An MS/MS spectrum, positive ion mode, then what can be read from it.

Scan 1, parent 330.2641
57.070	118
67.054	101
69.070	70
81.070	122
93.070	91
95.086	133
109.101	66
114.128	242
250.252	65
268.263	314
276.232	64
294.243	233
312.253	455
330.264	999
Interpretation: C18H36NO4+; most likely C18H35NO4 as [M+H]+. No structure assigned. (p = 0.84). Elutes at 2.9 min.
Fragment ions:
m/z 330.264 precursor
m/z 312.253 C18H34NO3+ (loss of H2O)
m/z 294.243 C18H32NO2+ (loss of 2 H2O)
m/z 276.232 C18H30NO+ (loss of 3 H2O)
m/z 268.263 C17H34NO+ (loss of CH2O3)
m/z 250.252 C17H32N+ (loss of CH4O4)
m/z 114.128 C7H16N+
m/z 109.101 C8H13+
m/z 95.086 C7H11+
m/z 93.070 C7H9+
m/z 81.070 C6H9+
m/z 69.070 C5H9+
m/z 67.054 C5H7+
m/z 57.070 C4H9+

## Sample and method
Source given for the study: community of bacterial strains
Mass spectrometer: Q Exactive Plus
Study design: Bacterial strains were isolated from the Neptune's Cup sponge Cliona patera, grown in marine broth and extracted with ethyl acetate. Extracts of quorum sensing inhibitory strains were profiled by LC-MS/MS molecular networking to compare their chemistry.
Run details: method: Q Exactive Plus, C18, positive mode; material: bacterial culture ethyl acetate extract; setting: sponge inner cup; extract: ethyl acetate; medium: marine broth
Title: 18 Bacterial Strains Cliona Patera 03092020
